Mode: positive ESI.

Scan(id=1, chargeState="1+", precMz=263.2368, peak_mz=[57.0707, 67.0550, 81.0706, 93.0704, 95.0861, 107.0859, 109.1016, 119.0859, 121.1015, 123.1171, 133.1014, 135.1170, 147.1169, 149.1326, 161.1326, 175.1482, 245.2265, 263.2371], int=[14, 34, 62, 19, 66, 18, 45, 17, 21, 21, 23, 16, 19, 17, 17, 14, 60, 100], ann=["C4H9+", "C5H7+ loss of C13H24O", "C6H9+ loss of C12H22O", "C7H9+ loss of C11H22O", "C7H11+ loss of C11H20O", "C8H11+ loss of C10H20O", "C8H13+ loss of C10H18O", "C9H11+ loss of C9H20O", "C9H13+ loss of C9H18O", "C9H15+ loss of C9H16O", "C10H13+ loss of C8H18O", "C10H15+ loss of C8H16O", "C11H15+ loss of C7H16O", "C11H17+ loss of C7H14O", "C12H17+ loss of C6H14O", "C13H19+ loss of C5H12O", "C18H29+ loss of H2O", "C18H31O+ precursor"])
Result: Ion formula C18H31O+; adduct and structure open. Likely class: Fatty Acyls. Elutes at 473 s.

Scan(id=2, chargeState="1+", precMz=239.2368, peak_mz=[55.0551, 57.0707, 67.0550, 69.0706, 71.0863, 81.0706, 83.0862, 85.0653, 85.1018, 95.0861, 97.1017, 99.0813, 109.1016, 111.1174, 123.1173, 137.1330, 198.1862, 239.2380], int=[20, 80, 36, 31, 54, 63, 47, 10, 27, 100, 24, 5, 44, 5, 15, 6, 4, 8], ann=["C4H7+ loss of C12H24O", "C4H9+ loss of C12H22O", "C5H7+ loss of C11H24O", "C5H9+ loss of C11H22O", "C5H11+ loss of C11H20O", "C6H9+ loss of C10H22O", "C6H11+ loss of C10H20O", "C5H9O+ loss of C11H22", "C6H13+ loss of C10H18O", "C7H11+ loss of C9H20O", "C7H13+ loss of C9H18O", "C6H11O+ loss of C10H20", "C8H13+ loss of C8H18O", "C8H15+ loss of C8H16O", "C9H15+ loss of C7H16O", "C10H17+ loss of C6H14O", "", "C16H31O+ precursor"])
Result: Ion formula C16H31O+; adduct and structure open. Likely class: Fatty Acyls. Elutes at 494 s.

Scan(id=3, chargeState="1+", precMz=521.4199, peak_mz=[55.0551, 57.0707, 67.0550, 69.0706, 81.0705, 83.0498, 83.0862, 93.0705, 95.0861, 97.1017, 101.0602, 109.1016, 111.0445, 111.1172, 121.1016, 129.0549, 147.0654, 503.4103], int=[38, 26, 22, 48, 52, 33, 44, 21, 47, 40, 100, 28, 66, 22, 24, 72, 33, 24], ann=["C4H7+", "C4H9+", "C5H7+", "C5H9+", "C6H9+", "C5H7O+", "C6H11+", "C7H9+", "C7H11+", "C7H13+", "C5H9O2+", "C8H13+", "C6H7O2+", "C8H15+", "C9H13+", "C6H9O3+", "C6H11O4+", "C32H55O4+ loss of H2O"])
Result: C32H57O5+; most likely C32H56O5 as [M+H]+. No structure assigned. Elutes at 494 s.

Scan(id=4, chargeState="1+", precMz=289.2524, peak_mz=[69.0706, 81.0706, 83.0858, 93.0704, 95.0860, 107.0860, 109.1014, 119.0854, 121.1013, 123.1171, 133.1015, 135.1172, 149.1329, 161.1326, 163.1482, 175.1489, 271.2413, 289.2527], int=[8, 16, 6, 9, 22, 16, 20, 7, 20, 13, 7, 9, 13, 9, 12, 8, 21, 100], ann=["C5H9+", "C6H9+", "C6H11+", "C7H9+ loss of C13H24O", "C7H11+ loss of C13H22O", "C8H11+ loss of C12H22O", "C8H13+ loss of C12H20O", "C9H11+ loss of C11H22O", "C9H13+ loss of C11H20O", "C9H15+ loss of C11H18O", "C10H13+ loss of C10H20O", "C10H15+ loss of C10H18O", "C11H17+ loss of C9H16O", "C12H17+ loss of C8H16O", "C12H19+ loss of C8H14O", "C13H19+ loss of C7H14O", "", "C20H33O+ precursor"])
Result: Ion formula C20H33O+; adduct and structure open. Elutes at 495 s.

Scan(id=5, chargeState="1+", precMz=379.3206, peak_mz=[55.0551, 57.0707, 67.0550, 69.0706, 79.0550, 81.0706, 83.0862, 93.0705, 95.0861, 97.1017, 107.0861, 109.1017, 121.1015, 133.1013, 135.1171, 149.1323, 343.2633, 361.3104], int=[27, 27, 61, 53, 29, 91, 55, 62, 86, 57, 46, 52, 100, 28, 59, 28, 28, 61], ann=["", "", "C5H7+", "", "C6H7+", "C6H9+", "C6H11+", "C7H9+", "C7H11+", "C7H13+", "C8H11+", "C8H13+", "C9H13+", "C10H13+", "C10H15+", "C11H17+", "", "C24H41O2+ loss of H2O"])
Result: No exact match. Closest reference: FA 20:2 ([M+H]+ 309.2788), shifted by +70.0419 (+C4H6O). Formula C24H42O3, [M+H]+. The link is tentative. Elutes at 495 s.

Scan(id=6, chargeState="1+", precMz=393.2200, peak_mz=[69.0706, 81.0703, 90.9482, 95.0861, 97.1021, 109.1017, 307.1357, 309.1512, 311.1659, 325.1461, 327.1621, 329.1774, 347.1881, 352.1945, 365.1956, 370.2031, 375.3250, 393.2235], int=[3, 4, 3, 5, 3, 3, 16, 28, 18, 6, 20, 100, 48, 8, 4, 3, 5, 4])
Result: No confident match or formula. Elutes at 498 s.

Scan(id=7, chargeState="1+", precMz=337.3100, peak_mz=[55.0550, 57.0707, 67.0550, 69.0706, 71.0499, 71.0863, 81.0706, 83.0862, 95.0861, 97.1018, 109.1016, 111.1172, 121.1014, 123.1171, 137.1326, 301.2887, 319.2992, 337.3100], int=[23, 22, 34, 62, 10, 11, 73, 57, 100, 58, 67, 27, 10, 32, 13, 14, 21, 11], ann=["C4H7+", "C4H9+", "C5H7+", "C5H9+", "C4H7O+", "C5H11+", "C6H9+", "C6H11+", "C7H11+", "C7H13+", "C8H13+", "C8H15+", "C9H13+", "C9H15+", "C10H17+", "", "", "C22H41O2+ precursor"])
Result: Ion formula C22H41O2+; adduct and structure open. Likely class: Fatty Acyls. Elutes at 498 s.

Scan(id=8, chargeState="1+", precMz=267.2682, peak_mz=[53.0030, 55.0550, 57.0707, 67.0550, 69.0707, 71.0863, 81.0706, 83.0862, 85.0655, 85.1018, 95.0861, 97.1017, 99.0808, 109.1015, 111.1172, 123.1172, 137.1328, 267.2676], int=[2, 15, 100, 34, 24, 72, 52, 27, 3, 38, 74, 29, 3, 34, 10, 10, 3, 2], ann=["", "C4H7+", "C4H9+", "C5H7+", "C5H9+ loss of C13H26O", "C5H11+ loss of C13H24O", "C6H9+ loss of C12H26O", "C6H11+ loss of C12H24O", "", "C6H13+ loss of C12H22O", "C7H11+ loss of C11H24O", "C7H13+ loss of C11H22O", "", "C8H13+ loss of C10H22O", "C8H15+ loss of C10H20O", "C9H15+ loss of C9H20O", "", "C18H35O+ precursor"])
Result: Ion formula C18H35O+; adduct and structure open. Elutes at 499 s.

Scan(id=9, chargeState="1+", precMz=359.3154, peak_mz=[55.0550, 57.0343, 57.0707, 67.0550, 69.0706, 71.0863, 81.0706, 83.0862, 85.1018, 95.0861, 97.1017, 109.1016, 111.1172, 123.1171, 137.1326, 267.2683, 285.2787, 341.3053], int=[9, 8, 100, 22, 21, 95, 43, 34, 61, 76, 38, 43, 18, 22, 11, 11, 9, 78], ann=["C4H7+", "C3H5O+", "C4H9+", "C5H7+", "C5H9+", "C5H11+", "C6H9+", "C6H11+", "C6H13+", "C7H11+", "C7H13+", "C8H13+", "C8H15+", "C9H15+", "C10H17+", "C18H35O+ loss of C3H8O3", "", "C21H41O3+ loss of H2O"])
Result: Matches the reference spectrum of MG 18:0: C21H42O4, ion [M+H]+. Compound class: monoacylglycerol. Elutes at 500 s.

Scan(id=10, chargeState="1+", precMz=265.2526, peak_mz=[55.0551, 57.0707, 67.0550, 69.0706, 81.0705, 83.0862, 93.0705, 95.0861, 97.1017, 107.0860, 109.1016, 111.1172, 121.1015, 123.1172, 135.1170, 149.1326, 247.2421, 265.2527], int=[20, 18, 24, 52, 44, 46, 16, 54, 39, 19, 34, 18, 32, 15, 33, 24, 42, 100], ann=["C4H7+", "C4H9+", "C5H7+ loss of C13H26O", "C5H9+ loss of C13H24O", "C6H9+ loss of C12H24O", "C6H11+ loss of C12H22O", "C7H9+ loss of C11H24O", "C7H11+ loss of C11H22O", "C7H13+ loss of C11H20O", "C8H11+ loss of C10H22O", "C8H13+ loss of C10H20O", "C8H15+ loss of C10H18O", "C9H13+ loss of C9H20O", "C9H15+ loss of C9H18O", "C10H15+ loss of C8H18O", "C11H17+ loss of C7H16O", "C18H31+ loss of H2O", "C18H33O+ precursor"])
Result: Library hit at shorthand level: FA 18:1 | C18H34O2 | [M+H-H2O]+. Class: fatty acid. Elutes at 501 s.

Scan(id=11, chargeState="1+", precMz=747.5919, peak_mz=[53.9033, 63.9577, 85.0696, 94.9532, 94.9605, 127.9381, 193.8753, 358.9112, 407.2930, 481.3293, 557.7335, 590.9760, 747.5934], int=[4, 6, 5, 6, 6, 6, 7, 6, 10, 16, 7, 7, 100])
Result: No confident match or formula. Elutes at 507 s.

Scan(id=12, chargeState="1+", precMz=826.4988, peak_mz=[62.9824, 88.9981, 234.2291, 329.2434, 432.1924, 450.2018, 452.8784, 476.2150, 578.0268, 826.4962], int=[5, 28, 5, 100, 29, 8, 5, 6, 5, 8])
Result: No annotation. Elutes at 507 s.

Scan(id=13, chargeState="1+", precMz=336.3260, peak_mz=[55.0550, 57.0707, 67.0550, 69.0706, 81.0705, 83.0862, 95.0861, 97.1017, 107.0861, 109.1016, 111.1172, 121.1014, 123.1172, 135.1173, 149.1327, 301.2894, 319.2998, 336.3262], int=[19, 21, 34, 55, 74, 72, 89, 51, 19, 60, 18, 25, 33, 26, 19, 49, 100, 79], ann=["C4H7+", "C4H9+", "C5H7+", "C5H9+", "C6H9+", "C6H11+", "C7H11+", "C7H13+", "C8H11+", "C8H13+", "C8H15+", "C9H13+", "C9H15+", "C10H15+", "C11H17+ loss of C11H25NO", "C22H37+ loss of H2O + NH3", "C22H39O+ loss of NH3", "C22H42NO+ precursor"])
Result: C22H42NO+; most likely C22H41NO as [M+H]+. No structure assigned. Elutes at 517 s.

Scan(id=14, chargeState="1+", precMz=413.3623, peak_mz=[57.0707, 67.0550, 69.0708, 71.0862, 81.0705, 83.0861, 85.1018, 95.0861, 97.1016, 109.1016, 111.1172, 121.1016, 123.1172, 135.1169, 301.1405, 359.3311, 377.3425, 413.3627], int=[58, 42, 33, 44, 98, 58, 27, 100, 51, 37, 31, 36, 32, 47, 64, 28, 83, 35], ann=["C4H9+", "C5H7+", "C5H9+", "C5H11+", "C6H9+", "C6H11+", "C6H13+", "C7H11+", "C7H13+", "C8H13+", "C8H15+", "C9H13+", "C9H15+", "C10H15+", "", "C25H43O+ loss of 3 H2O", "C25H45O2+ loss of 2 H2O", "C25H49O4+ precursor"])
Result: C25H49O4+; most likely C25H48O4 as [M+H]+. No structure assigned. Likely class: Fatty Acyls. Elutes at 524 s.
Chance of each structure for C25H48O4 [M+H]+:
  Pentacosanedioic acid, O=C(O)CCCCCCCCCCCCCCCCCCCCCCCC(=O)O 0.44
  2,2,4-tri(propan-2-yl)hexadecanedioic acid, CC(C)C(CCCCCCCCCCCC(=O)O)CC(C(=O)O)(C(C)C)C(C)C 0.03
  other 0.53

Scan(id=15, chargeState="1+", precMz=267.2675, peak_mz=[55.0551, 57.0707, 67.0551, 69.0706, 71.0863, 81.0706, 83.0862, 85.0655, 85.1019, 95.0861, 97.1017, 99.0813, 109.1017, 111.1171, 123.1175, 137.1327, 225.0790, 267.2682], int=[17, 61, 42, 35, 52, 66, 32, 5, 25, 100, 38, 6, 43, 16, 21, 7, 32, 8], ann=["C4H7+", "C4H9+", "C5H7+", "C5H9+ loss of C13H26O", "C5H11+ loss of C13H24O", "C6H9+ loss of C12H26O", "C6H11+ loss of C12H24O", "C5H9O+ loss of C13H26", "C6H13+ loss of C12H22O", "C7H11+ loss of C11H24O", "C7H13+ loss of C11H22O", "C6H11O+ loss of C12H24", "C8H13+ loss of C10H22O", "C8H15+ loss of C10H20O", "C9H15+ loss of C9H20O", "C10H17+ loss of C8H18O", "", "C18H35O+ precursor"])
Result: Ion formula C18H35O+; adduct and structure open. Elutes at 530 s.

Scan(id=16, chargeState="1+", precMz=365.3413, peak_mz=[55.0551, 57.0707, 67.0550, 69.0706, 71.0863, 81.0706, 83.0862, 85.1020, 95.0861, 97.1018, 109.1016, 111.1173, 121.1018, 123.1171, 135.1171, 137.1326, 329.3212, 347.3304], int=[21, 22, 30, 46, 17, 71, 66, 8, 100, 56, 61, 27, 9, 34, 10, 12, 10, 13], ann=["C4H7+", "C4H9+", "C5H7+", "C5H9+", "C5H11+", "C6H9+", "C6H11+", "C6H13+", "C7H11+", "C7H13+", "C8H13+", "C8H15+", "C9H13+", "C9H15+", "C10H15+", "C10H17+", "C24H41+ loss of 2 H2O", ""])
Result: Ion formula C24H45O2+; adduct and structure open. Likely class: Fatty Acyls. Elutes at 532 s.

Scan(id=17, chargeState="1+", precMz=347.3303, peak_mz=[67.0550, 69.0706, 81.0705, 83.0862, 95.0862, 97.1019, 107.0859, 109.1017, 111.1175, 121.1017, 123.1171, 137.1326, 149.1325, 279.7062, 303.0217, 306.0981, 329.3224, 347.3309], int=[39, 17, 83, 22, 100, 12, 11, 55, 8, 17, 27, 18, 9, 9, 11, 28, 35, 98], ann=["C5H7+", "C5H9+", "C6H9+", "C6H11+", "C7H11+", "C7H13+", "C8H11+", "C8H13+", "C8H15+", "C9H13+", "C9H15+", "C10H17+", "C11H17+ loss of C13H26O", "", "", "", "C24H41+ loss of H2O", "C24H43O+ precursor"])
Result: Ion formula C24H43O+; adduct and structure open. Elutes at 532 s.

Scan(id=18, chargeState="1+", precMz=338.3416, peak_mz=[55.0551, 57.0708, 69.0708, 71.0862, 81.0707, 83.0862, 85.1019, 95.0860, 97.1017, 109.1018, 111.0810, 111.1172, 135.1171, 149.1329, 256.2651, 303.3054, 321.3156, 338.3417], int=[18, 31, 42, 40, 33, 62, 16, 37, 52, 17, 16, 24, 20, 24, 26, 35, 22, 100], ann=["C4H7+", "C4H9+", "C5H9+", "C5H11+", "C6H9+", "C6H11+", "C6H13+", "C7H11+", "C7H13+", "C8H13+", "C7H11O+", "C8H15+", "C10H15+", "C11H17+ loss of C11H27NO", "", "C22H39+ loss of H2O + NH3", "C22H41O+ loss of NH3", "C22H44NO+ precursor"])
Result: FA 22:1 amide, C22H43NO, [M+H]+ (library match). Elutes at 538 s.

Scan(id=19, chargeState="1+", precMz=321.3149, peak_mz=[55.0551, 57.0707, 67.0550, 69.0706, 71.0863, 81.0706, 83.0862, 85.1018, 95.0861, 97.1017, 109.1016, 111.1172, 121.1015, 123.1171, 135.1170, 149.1327, 303.3049, 321.3153], int=[19, 23, 22, 55, 15, 42, 56, 9, 47, 56, 31, 23, 19, 15, 20, 11, 26, 100], ann=["C4H7+", "C4H9+", "C5H7+", "C5H9+", "C5H11+", "C6H9+", "C6H11+", "C6H13+", "C7H11+", "C7H13+", "C8H13+", "C8H15+", "C9H13+", "C9H15+ loss of C13H26O", "C10H15+ loss of C12H26O", "C11H17+ loss of C11H24O", "C22H39+ loss of H2O", "C22H41O+ precursor"])
Result: Ion formula C22H41O+; adduct and structure open. Likely class: Fatty Acyls. Elutes at 544 s.

Scan(id=20, chargeState="1+", precMz=473.3173, peak_mz=[57.0707, 249.0674, 305.1303, 361.1930, 417.2561, 473.3172], int=[5, 23, 45, 100, 31, 6], ann=["C4H9+", "", "C17H22O3P+ loss of C12H24", "C21H30O3P+ loss of C8H16", "C25H38O3P+ loss of C4H8", "C29H46O3P+ precursor"])
Result: C29H46O3P+; most likely C29H45O3P as [M+H]+. No structure assigned. Likely class: Benzene and substituted derivatives. Elutes at 545 s.
Chance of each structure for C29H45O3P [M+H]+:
  CC(C)(C)c1ccc(OP(C)(=O)Oc2ccc(C(C)(C)C)cc2C(C)(C)C)c(C(C)(C)C)c1 0.25
  bis(2,4-ditert-butylphenyl) methyl phosphite, COP(Oc1ccc(C(C)(C)C)cc1C(C)(C)C)Oc1ccc(C(C)(C)C)cc1C(C)(C)C 0.14
  Cc1cc(C(C)(C)C)c(OP(O)Oc2ccc(C(C)(C)C)cc2C(C)(C)C)c(C(C)(C)C)c1 0.11
  other 0.50

Scan(id=21, chargeState="1+", precMz=268.2634, peak_mz=[55.0552, 57.0708, 69.0706, 71.0865, 81.0704, 83.0862, 95.0859, 97.1017, 109.1019, 111.1177, 114.0920, 121.1018, 128.1077, 135.1170, 149.1332, 233.2261, 251.2368, 268.2636], int=[19, 28, 48, 18, 25, 45, 26, 44, 15, 17, 15, 16, 14, 26, 19, 32, 28, 100], ann=["C4H7+", "C4H9+", "C5H9+ loss of C12H25NO", "C5H11+ loss of C12H23NO", "C6H9+ loss of C11H25NO", "C6H11+ loss of C11H23NO", "C7H11+ loss of C10H23NO", "C7H13+ loss of C10H21NO", "C8H13+ loss of C9H21NO", "C8H15+ loss of C9H19NO", "C6H12NO+ loss of C11H22", "C9H13+ loss of C8H21NO", "C7H14NO+ loss of C10H20", "C10H15+ loss of C7H19NO", "", "", "", "C17H34NO+ precursor"])
Result: Ion formula C17H34NO+; adduct and structure open. Likely class: Fatty Acyls. Elutes at 545 s.

Scan(id=22, chargeState="1+", precMz=303.3045, peak_mz=[57.0707, 67.0550, 69.0706, 79.0550, 81.0705, 83.0862, 93.0704, 95.0861, 97.1017, 107.0859, 109.1016, 121.1014, 123.1169, 135.1171, 149.1326, 163.1480, 177.1645, 303.3047], int=[6, 21, 12, 11, 38, 11, 26, 39, 8, 23, 25, 41, 13, 47, 27, 15, 8, 100], ann=["C4H9+", "C5H7+", "C5H9+", "C6H7+", "C6H9+", "C6H11+", "C7H9+", "C7H11+", "C7H13+", "C8H11+ loss of C14H28", "C8H13+ loss of C14H26", "C9H13+ loss of C13H26", "C9H15+ loss of C13H24", "C10H15+ loss of C12H24", "C11H17+ loss of C11H22", "C12H19+ loss of C10H20", "C13H21+ loss of C9H18", "C22H39+ precursor"])
Result: Ion formula C22H39+; adduct and structure open. Elutes at 546 s.
Chance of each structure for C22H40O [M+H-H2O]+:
  2-ethyl-3-[(2Z,5Z)-octadeca-2,5-dienyl]oxirane, CCCCCCCCCCCCC=CCC=CCC1OC1CC 0.05
  CCC=CCC=CCC=CC(O)CCCCCCCCCCC (in silico) 0.03
  2-dodecyl-3-[(2Z,5Z)-octa-2,5-dienyl]oxirane, CCC=CCC=CCC1OC1CCCCCCCCCCCC 0.03
  other 0.89

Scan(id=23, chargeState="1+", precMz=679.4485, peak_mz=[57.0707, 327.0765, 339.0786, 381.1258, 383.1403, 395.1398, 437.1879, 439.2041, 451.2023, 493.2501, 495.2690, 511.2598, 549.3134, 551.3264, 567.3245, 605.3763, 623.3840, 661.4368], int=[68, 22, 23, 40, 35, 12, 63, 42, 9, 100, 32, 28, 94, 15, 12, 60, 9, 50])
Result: Not annotated. Elutes at 584 s.

Scan(id=24, chargeState="1+", precMz=163.0979, peak_mz=[54.0347, 68.0503, 81.0454, 95.0609, 97.0765, 98.0718, 105.0331, 105.0802, 107.0495, 107.0858, 121.0761, 122.0717, 123.0792, 136.0871, 140.0819, 146.0713, 147.0006, 163.0979], int=[37, 2, 25, 11, 9, 4, 2, 2, 4, 2, 5, 67, 6, 32, 13, 5, 2, 100], ann=["C3H4N+ loss of C5H7N3", "", "C4H5N2+ loss of C4H6N2", "C5H7N2+ loss of C3H4N2", "C5H9N2+ loss of C3H2N2", "C4H8N3+ loss of C4H3N", "", "", "", "", "C7H9N2+ loss of CH2N2", "C6H8N3+ loss of C2H3N", "", "C7H10N3+ loss of HCN", "", "C8H8N3+ loss of NH3", "", "C8H11N4+ precursor"])
Result: Ion formula C8H11N4+; adduct and structure open. Elutes at 593 s.

Scan(id=25, chargeState="1+", precMz=607.3912, peak_mz=[57.0708, 251.0454, 317.9594, 327.0777, 383.1410, 439.2034, 444.3330, 495.2661, 551.3293, 607.3878], int=[20, 2, 2, 35, 41, 63, 2, 100, 35, 4], ann=["C4H9+", "", "", "", "C22H24O4P+", "C26H32O4P+ loss of C12H24", "", "C30H40O4P+ loss of C8H16", "C34H48O4P+ loss of C4H8", "C38H56O4P+ precursor"])
Result: C38H56O4P+; most likely C38H55O4P as [M+H]+. No structure assigned. Likely class: Organic phosphoric acids and derivatives. Elutes at 599 s.
Chance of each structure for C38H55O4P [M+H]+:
  CC(C)(C)c1ccc(OP(=O)(Oc2ccc(C(C)(C)C)cc2C(C)(C)C)Oc2ccc(C(C)(C)C)cc2C(C)(C)C)cc1 (in silico) 0.15
  (2-tert-butylphenyl) bis(2,4-ditert-butylphenyl) phosphate, CC(C)(C)c1ccc(OP(=O)(Oc2ccccc2C(C)(C)C)Oc2ccc(C(C)(C)C)cc2C(C)(C)C)c(C(C)(C)C)c1 0.14
  other 0.71

Scan(id=26, chargeState="1+", precMz=163.0978, peak_mz=[54.0347, 68.0499, 81.0454, 83.0613, 95.0608, 97.0765, 98.0720, 105.0338, 107.0500, 121.0764, 122.0716, 123.0790, 135.0800, 136.0872, 140.0818, 146.0716, 158.8644, 163.0978], int=[49, 3, 32, 4, 13, 16, 3, 9, 4, 6, 69, 6, 3, 38, 10, 3, 3, 100], ann=["C3H4N+ loss of C5H7N3", "C4H6N+ loss of C4H5N3", "C4H5N2+ loss of C4H6N2", "C4H7N2+ loss of C4H4N2", "C5H7N2+ loss of C3H4N2", "C5H9N2+ loss of C3H2N2", "", "", "", "C7H9N2+ loss of CH2N2", "C6H8N3+ loss of C2H3N", "", "", "C7H10N3+ loss of HCN", "", "C8H8N3+ loss of NH3", "", "C8H11N4+ precursor"])
Result: Ion formula C8H11N4+; adduct and structure open. Elutes at 613 s.

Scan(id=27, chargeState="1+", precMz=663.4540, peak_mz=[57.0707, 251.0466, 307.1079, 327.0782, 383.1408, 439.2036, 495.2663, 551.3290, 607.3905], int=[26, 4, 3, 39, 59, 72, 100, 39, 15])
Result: No annotation. Elutes at 629 s.

Scan(id=28, chargeState="1+", precMz=112.0872, peak_mz=[54.0347, 68.0503, 70.0534, 70.0659, 71.0611, 85.0767, 86.1191, 89.0026, 95.0609, 97.0641, 98.0080, 112.0874], int=[2, 2, 2, 10, 11, 7, 1, 1, 5, 1, 1, 100], ann=["C3H4N+ loss of C2H6N2", "C4H6N+ loss of CH4N2", "", "C4H8N+ loss of CH2N2", "C3H7N2+ loss of C2H3N", "C4H9N2+ loss of HCN", "", "", "C5H7N2+ loss of NH3", "", "", "C5H10N3+ precursor"])
Result: Ion formula C5H10N3+; adduct and structure open. Elutes at 647 s.

Scan(id=29, chargeState="1+", precMz=149.0821, peak_mz=[62.9827, 65.0394, 67.0298, 75.0271, 96.9567, 108.0565, 108.0687, 121.0287, 121.0401, 122.0718, 149.0824], int=[7, 12, 100, 12, 7, 9, 21, 37, 8, 25, 68], ann=["", "C5H5+ loss of C2H4N4", "C3H3N2+ loss of C4H6N2", "", "", "C5H6N3+ loss of C2H3N", "C6H8N2+•", "", "", "C6H8N3+ loss of HCN", "C7H9N4+ precursor"])
Result: Ion formula C7H9N4+; adduct and structure open. Elutes at 687 s.
Chance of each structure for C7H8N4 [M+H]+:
  (2,6-dimethylpyrimidin-4-yl)cyanamide, Cc1cc(NC#N)nc(C)n1 0.40
  5,7-dimethyl-[1,2,4]triazolo[1,5-a]pyrimidine, Cc1cc(C)n2ncnc2n1 0.08
  (4,6-Dimethylpyrimidin-2-yl)cyanamide, Cc1cc(C)nc(NC#N)n1 0.06
  other 0.46

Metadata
Source: Homo sapiens
Instrument: Q Exactive
This injection: extract: methanol-water (4:1); clinical group: Alzheimer's disease or chronic illness; method: C18 reverse phase, positive mode, Q Exactive; material: blood plasma
Data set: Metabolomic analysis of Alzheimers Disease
Keywords: Alzheimer's, Plasma, CSF
Repository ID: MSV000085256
